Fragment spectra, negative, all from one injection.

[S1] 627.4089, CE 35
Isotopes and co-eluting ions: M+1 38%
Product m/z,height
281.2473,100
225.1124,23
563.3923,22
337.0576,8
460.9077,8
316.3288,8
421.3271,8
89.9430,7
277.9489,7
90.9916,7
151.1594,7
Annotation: C34H59O10-; most likely C33H58O8 as [M+HCOO]-. No structure assigned. tR 2.9 min.
Peaks:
- 563.3923 = C33H55O7-
- 421.3271 = C26H45O4-
- 281.2473 = C18H33O2-
- 225.1124 = C12H17O4-

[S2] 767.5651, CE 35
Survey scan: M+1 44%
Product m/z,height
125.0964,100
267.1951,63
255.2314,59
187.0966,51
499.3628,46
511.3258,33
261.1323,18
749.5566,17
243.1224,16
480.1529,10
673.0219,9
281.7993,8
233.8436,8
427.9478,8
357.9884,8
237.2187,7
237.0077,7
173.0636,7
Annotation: The ion is C44H79O10-. tR 4.0 min.
Peaks:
- 749.5566 = C44H77O9-
- 511.3258 = C28H47O8-
- 499.3628 = C28H51O7-
- 267.1951 = C16H27O3-
- 261.1323 = C12H21O6-
- 255.2314 = C16H31O2-
- 243.1224 = C12H19O5-
- 187.0966 = C9H15O4-
- 125.0964 = C8H13O-

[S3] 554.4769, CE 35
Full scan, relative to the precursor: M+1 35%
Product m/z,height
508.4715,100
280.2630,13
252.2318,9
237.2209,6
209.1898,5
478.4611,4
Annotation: The ion is C33H64NO5-. Class: Sphingolipids. tR 6.7 min.
Peaks:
- 508.4715 = C32H62NO3-
- 478.4611 = C31H60NO2-
- 280.2630 = C18H34NO-
- 252.2318 = C16H30NO-
- 237.2209 = C16H29O-
- 209.1898 = C14H25O-

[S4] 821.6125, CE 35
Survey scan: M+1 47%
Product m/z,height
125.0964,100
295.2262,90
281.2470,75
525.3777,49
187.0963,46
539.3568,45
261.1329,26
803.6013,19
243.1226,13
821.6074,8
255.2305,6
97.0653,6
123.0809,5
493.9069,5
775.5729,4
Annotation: The ion is C48H85O10-. tR 5.0 min.
Peaks:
- 821.6074 = C48H85O10- precursor
- 803.6013 = C48H83O9-
- 775.5729 = C46H79O9-
- 539.3568 = C30H51O8-
- 525.3777 = C30H53O7-
- 295.2262 = C18H31O3-
- 281.2470 = C18H33O2-
- 261.1329 = C12H21O6-
- 255.2305 = C16H31O2-
- 243.1226 = C12H19O5-
- 187.0963 = C9H15O4-
- 125.0964 = C8H13O-
- 123.0809 = C8H11O-
- 97.0653 = C6H9O-

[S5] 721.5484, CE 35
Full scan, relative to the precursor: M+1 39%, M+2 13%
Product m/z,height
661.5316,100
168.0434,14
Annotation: SM 32:0;O2, C37H77N2O6P, [M+HCOO]-; sphingomyelin by its class-specific fragments. Sum composition; the individual chains are not resolved. tR 5.7 min.

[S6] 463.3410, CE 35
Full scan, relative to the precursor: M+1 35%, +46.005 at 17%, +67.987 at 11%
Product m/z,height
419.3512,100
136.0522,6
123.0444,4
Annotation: The ion is C28H47O5-. Class: Prenol lipids. tR 2.6 min.
Peaks:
- 419.3512 = C27H47O3-
- 123.0444 = C7H7O2-

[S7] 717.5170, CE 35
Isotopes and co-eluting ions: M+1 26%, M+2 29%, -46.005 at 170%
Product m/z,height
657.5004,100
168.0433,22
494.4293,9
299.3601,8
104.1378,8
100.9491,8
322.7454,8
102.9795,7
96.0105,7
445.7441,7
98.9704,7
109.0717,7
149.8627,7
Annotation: Lipid: SM 32:2;O2 (C37H73N2O6P, [M+HCOO]-). Sum composition; the individual chains are not resolved. tR 4.3 min.
Peaks:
- 494.4293 = C27H61NO4P-

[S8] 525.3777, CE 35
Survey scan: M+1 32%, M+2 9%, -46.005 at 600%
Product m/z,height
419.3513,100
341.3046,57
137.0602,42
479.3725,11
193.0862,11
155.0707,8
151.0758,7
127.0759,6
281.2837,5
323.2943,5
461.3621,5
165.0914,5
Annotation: The ion is C30H53O7-. tR 3.4 min.
Peaks:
- 479.3725 = C29H51O5-
- 461.3621 = C29H49O4-
- 419.3513 = C27H47O3-
- 341.3046 = C21H41O3-
- 323.2943 = C21H39O2-
- 281.2837 = C19H37O-
- 193.0862 = C11H13O3-
- 165.0914 = C10H13O2-
- 155.0707 = C8H11O3-
- 151.0758 = C9H11O2-
- 137.0602 = C8H9O2-
- 127.0759 = C7H11O2-

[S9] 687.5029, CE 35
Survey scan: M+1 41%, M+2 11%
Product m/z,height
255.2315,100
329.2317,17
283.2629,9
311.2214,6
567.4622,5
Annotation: The ion is C38H71O10-. tR 3.4 min.
Peaks:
- 567.4622 = C34H63O6-
- 329.2317 = C18H33O5-
- 311.2214 = C18H31O4-
- 283.2629 = C18H35O2-
- 255.2315 = C16H31O2-

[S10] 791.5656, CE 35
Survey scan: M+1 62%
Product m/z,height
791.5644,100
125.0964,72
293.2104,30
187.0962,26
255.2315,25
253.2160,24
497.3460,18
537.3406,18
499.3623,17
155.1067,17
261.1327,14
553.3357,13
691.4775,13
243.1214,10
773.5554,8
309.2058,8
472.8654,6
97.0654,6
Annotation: The ion is C46H79O10-. Class: Glycerolipids. tR 3.6 min.
Peaks:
- 791.5644 = C46H79O10- precursor
- 773.5554 = C46H77O9-
- 691.4775 = C40H67O9-
- 553.3357 = C30H49O9-
- 537.3406 = C30H49O8-
- 499.3623 = C28H51O7-
- 497.3460 = C28H49O7-
- 309.2058 = C18H29O4-
- 293.2104 = C18H29O3-
- 261.1327 = C12H21O6-
- 255.2315 = C16H31O2-
- 253.2160 = C16H29O2-
- 243.1214 = C12H19O5-
- 187.0962 = C9H15O4-
- 155.1067 = C9H15O2-
- 125.0964 = C8H13O-
- 97.0654 = C6H9O-

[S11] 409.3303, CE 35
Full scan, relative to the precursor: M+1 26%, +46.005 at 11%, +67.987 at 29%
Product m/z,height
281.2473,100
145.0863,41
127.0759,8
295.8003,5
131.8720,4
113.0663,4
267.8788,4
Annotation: C25H45O4-; most likely C25H46O4 as [M-H]-. No structure assigned. tR 2.8 min.
Peaks:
- 281.2473 = C18H33O2-
- 145.0863 = C7H13O3-
- 127.0759 = C7H11O2-

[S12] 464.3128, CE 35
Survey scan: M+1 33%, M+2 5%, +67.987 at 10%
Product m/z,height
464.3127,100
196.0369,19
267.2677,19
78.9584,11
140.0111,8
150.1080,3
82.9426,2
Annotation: The ion is C23H47NO6P-. Class: Glycerophospholipids. tR 3.1 min.
Peaks:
- 464.3127 = C23H47NO6P- precursor
- 267.2677 = C18H35O-
- 196.0369 = C5H11NO5P-
- 140.0111 = C2H7NO4P-
- 78.9584 = O3P-

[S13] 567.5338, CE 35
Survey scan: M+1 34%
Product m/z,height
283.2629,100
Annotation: The ion is C36H71O4-. tR 3.4 min.
Peaks:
- 283.2629 = C18H35O2-

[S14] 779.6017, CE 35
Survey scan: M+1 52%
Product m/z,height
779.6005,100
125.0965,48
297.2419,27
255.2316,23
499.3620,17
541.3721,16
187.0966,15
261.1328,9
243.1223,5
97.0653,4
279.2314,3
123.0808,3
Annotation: C46H83O9-; most likely C46H84O9 as [M-H]-. No structure assigned. tR 5.1 min.
Peaks:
- 779.6005 = C46H83O9- precursor
- 541.3721 = C30H53O8-
- 499.3620 = C28H51O7-
- 297.2419 = C18H33O3-
- 279.2314 = C18H31O2-
- 261.1328 = C12H21O6-
- 255.2316 = C16H31O2-
- 243.1223 = C12H19O5-
- 187.0966 = C9H15O4-
- 125.0965 = C8H13O-
- 123.0808 = C8H11O-
- 97.0653 = C6H9O-

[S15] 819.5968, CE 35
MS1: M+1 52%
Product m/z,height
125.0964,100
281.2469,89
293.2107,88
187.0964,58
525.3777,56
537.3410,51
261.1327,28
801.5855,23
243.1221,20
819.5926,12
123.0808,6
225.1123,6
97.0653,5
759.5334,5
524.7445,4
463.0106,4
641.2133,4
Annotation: The ion is C48H83O10-. Class: Glycerolipids. tR 4.3 min.
Peaks:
- 819.5926 = C48H83O10- precursor
- 801.5855 = C48H81O9-
- 759.5334 = C45H75O9-
- 537.3410 = C30H49O8-
- 525.3777 = C30H53O7-
- 293.2107 = C18H29O3-
- 281.2469 = C18H33O2-
- 261.1327 = C12H21O6-
- 243.1221 = C12H19O5-
- 225.1123 = C12H17O4-
- 187.0964 = C9H15O4-
- 125.0964 = C8H13O-
- 123.0808 = C8H11O-
- 97.0653 = C6H9O-

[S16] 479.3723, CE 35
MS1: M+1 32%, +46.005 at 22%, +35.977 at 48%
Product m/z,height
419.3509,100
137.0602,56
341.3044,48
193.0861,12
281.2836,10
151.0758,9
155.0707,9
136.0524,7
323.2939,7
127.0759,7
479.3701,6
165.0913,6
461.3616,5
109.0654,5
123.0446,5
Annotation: Ion formula probably C29H51O5-. tR 3.4 min.
Peaks:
- 479.3701 = C29H51O5- precursor
- 461.3616 = C29H49O4-
- 419.3509 = C27H47O3-
- 341.3044 = C21H41O3-
- 323.2939 = C21H39O2-
- 281.2836 = C19H37O-
- 193.0861 = C11H13O3-
- 165.0913 = C10H13O2-
- 155.0707 = C8H11O3-
- 151.0758 = C9H11O2-
- 137.0602 = C8H9O2-
- 127.0759 = C7H11O2-
- 123.0446 = C7H7O2-
- 109.0654 = C7H9O-

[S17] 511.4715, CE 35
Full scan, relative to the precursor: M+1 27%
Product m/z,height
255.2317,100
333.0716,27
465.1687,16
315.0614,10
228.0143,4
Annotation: The ion is C32H63O4-. tR 2.8 min.
Peaks:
- 255.2317 = C16H31O2-

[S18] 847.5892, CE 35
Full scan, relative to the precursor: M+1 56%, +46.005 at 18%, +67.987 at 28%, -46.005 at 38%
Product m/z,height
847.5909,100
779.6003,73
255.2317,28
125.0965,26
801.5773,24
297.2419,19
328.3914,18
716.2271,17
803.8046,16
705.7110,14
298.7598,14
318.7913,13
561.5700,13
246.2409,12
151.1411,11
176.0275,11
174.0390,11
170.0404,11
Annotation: The ion is C47H84NaO11-. Another ion of the same compound would help confirm this. tR 5.2 min.
Peaks:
- 847.5909 = C47H84NaO11- precursor
- 801.5773 = C46H82NaO9-
- 255.2317 = C16H31O2-
- 125.0965 = C8H13O-

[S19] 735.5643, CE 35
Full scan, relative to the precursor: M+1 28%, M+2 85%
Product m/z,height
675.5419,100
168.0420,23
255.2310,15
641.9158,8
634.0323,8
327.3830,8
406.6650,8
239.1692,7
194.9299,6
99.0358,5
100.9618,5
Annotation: Lipid: SM 33:0;O2 (C38H79N2O6P, [M+HCOO]-). tR 6.3 min.
Peaks:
- 675.5419 = C37H76N2O6P-
- 255.2310 = C16H31O2-
- 168.0420 = C4H11NO4P-

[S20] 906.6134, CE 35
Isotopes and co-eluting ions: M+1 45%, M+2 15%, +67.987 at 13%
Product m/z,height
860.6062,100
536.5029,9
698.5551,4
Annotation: The ion is C47H88NO15-. Class: Sphingolipids. tR 6.4 min.
Peaks:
- 860.6062 = C46H86NO13-
- 698.5551 = C40H76NO8-
- 536.5029 = C34H66NO3-

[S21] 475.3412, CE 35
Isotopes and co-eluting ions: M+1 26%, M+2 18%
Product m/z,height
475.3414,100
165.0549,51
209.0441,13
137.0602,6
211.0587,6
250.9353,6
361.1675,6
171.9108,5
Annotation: The ion is C29H47O5-. tR 2.8 min.
Peaks:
- 475.3414 = C29H47O5- precursor
- 211.0587 = C10H11O5-
- 209.0441 = C10H9O5-
- 165.0549 = C9H9O3-
- 137.0602 = C8H9O2-

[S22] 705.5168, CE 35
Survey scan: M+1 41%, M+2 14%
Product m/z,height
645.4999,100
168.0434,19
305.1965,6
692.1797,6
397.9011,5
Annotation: SM 31:1;O2, C36H73N2O6P, [M+HCOO]-; sphingomyelin by its class-specific fragments. tR 4.7 min.

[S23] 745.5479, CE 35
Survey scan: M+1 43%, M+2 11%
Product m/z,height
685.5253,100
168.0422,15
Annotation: [M+HCOO]- of SM 34:2;O2, C39H77N2O6P. tR 5.4 min.
Peaks:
- 685.5253 = C38H74N2O6P-
- 168.0422 = C4H11NO4P-

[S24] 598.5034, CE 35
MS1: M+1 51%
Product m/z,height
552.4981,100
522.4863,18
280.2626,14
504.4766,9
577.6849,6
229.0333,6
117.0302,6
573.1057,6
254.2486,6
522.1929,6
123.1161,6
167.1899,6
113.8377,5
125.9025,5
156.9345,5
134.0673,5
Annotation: The ion is C35H68NO6-. tR 6.1 min.
Peaks:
- 552.4981 = C34H66NO4-
- 522.4863 = C33H64NO3-
- 504.4766 = C33H62NO2-
- 280.2626 = C18H34NO-
- 254.2486 = C16H32NO-
- 123.1161 = C9H15-

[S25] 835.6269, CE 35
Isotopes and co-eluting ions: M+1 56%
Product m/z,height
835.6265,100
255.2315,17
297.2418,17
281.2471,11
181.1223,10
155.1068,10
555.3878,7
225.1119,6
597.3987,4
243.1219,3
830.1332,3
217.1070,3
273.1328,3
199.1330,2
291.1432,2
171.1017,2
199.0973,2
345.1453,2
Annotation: The ion is C49H87O10-. tR 3.9 min.
Peaks:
- 835.6265 = C49H87O10- precursor
- 597.3987 = C33H57O9-
- 555.3878 = C31H55O8-
- 345.1453 = C23H21O3-
- 297.2418 = C18H33O3-
- 291.1432 = C13H23O7-
- 281.2471 = C18H33O2-
- 273.1328 = C13H21O6-
- 255.2315 = C16H31O2-
- 243.1219 = C12H19O5-
- 225.1119 = C12H17O4-
- 217.1070 = C10H17O5-
- 199.1330 = C11H19O3-
- 199.0973 = C10H15O4-
- 181.1223 = C11H17O2-
- 171.1017 = C9H15O3-
- 155.1068 = C9H15O2-

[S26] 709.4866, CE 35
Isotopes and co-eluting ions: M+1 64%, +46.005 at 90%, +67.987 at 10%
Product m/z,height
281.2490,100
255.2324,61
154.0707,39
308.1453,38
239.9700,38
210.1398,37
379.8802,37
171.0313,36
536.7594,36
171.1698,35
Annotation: The ion is C38H70NaO10-. Another ion of the same compound would help confirm this. tR 3.4 min.
Peaks:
- 281.2490 = C18H33O2-
- 255.2324 = C16H31O2-

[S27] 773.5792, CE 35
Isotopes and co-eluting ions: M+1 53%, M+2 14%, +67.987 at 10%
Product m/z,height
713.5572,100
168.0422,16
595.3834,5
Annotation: Lipid: SM 36:2;O2 (C41H81N2O6P, [M+HCOO]-). tR 6.6 min.
Peaks:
- 713.5572 = C40H78N2O6P-
- 168.0422 = C4H11NO4P-

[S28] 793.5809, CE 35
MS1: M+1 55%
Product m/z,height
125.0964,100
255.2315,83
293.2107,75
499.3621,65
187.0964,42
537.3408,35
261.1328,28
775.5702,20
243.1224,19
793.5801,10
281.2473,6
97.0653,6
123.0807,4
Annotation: The ion is C46H81O10-. Class: Glycerolipids. tR 4.3 min.
Peaks:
- 793.5801 = C46H81O10- precursor
- 775.5702 = C46H79O9-
- 537.3408 = C30H49O8-
- 499.3621 = C28H51O7-
- 293.2107 = C18H29O3-
- 281.2473 = C18H33O2-
- 261.1328 = C12H21O6-
- 255.2315 = C16H31O2-
- 243.1224 = C12H19O5-
- 187.0964 = C9H15O4-
- 125.0964 = C8H13O-
- 123.0807 = C8H11O-
- 97.0653 = C6H9O-

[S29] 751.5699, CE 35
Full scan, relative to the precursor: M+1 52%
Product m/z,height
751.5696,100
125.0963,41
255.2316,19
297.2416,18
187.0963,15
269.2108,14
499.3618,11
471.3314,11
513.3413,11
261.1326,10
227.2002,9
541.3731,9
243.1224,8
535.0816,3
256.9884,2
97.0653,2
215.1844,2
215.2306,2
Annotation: C44H79O9-; most likely C44H80O9 as [M-H]-. No structure assigned. tR 4.0 min.
Peaks:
- 751.5696 = C44H79O9- precursor
- 541.3731 = C30H53O8-
- 513.3413 = C28H49O8-
- 499.3618 = C28H51O7-
- 471.3314 = C26H47O7-
- 297.2416 = C18H33O3-
- 269.2108 = C16H29O3-
- 261.1326 = C12H21O6-
- 255.2316 = C16H31O2-
- 243.1224 = C12H19O5-
- 227.2002 = C14H27O2-
- 187.0963 = C9H15O4-
- 125.0963 = C8H13O-
- 97.0653 = C6H9O-

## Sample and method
Organism or sample type: Homo sapiens
Instrument: Obitrap ID-X Tribrid
Method: HILIC, negative ESI, metabolomics
Time: 2-10 days (fresh, pre-placement)
Clinical group: deceased body donor
Decomposition stage: Fresh
Material: tibial bone
Project: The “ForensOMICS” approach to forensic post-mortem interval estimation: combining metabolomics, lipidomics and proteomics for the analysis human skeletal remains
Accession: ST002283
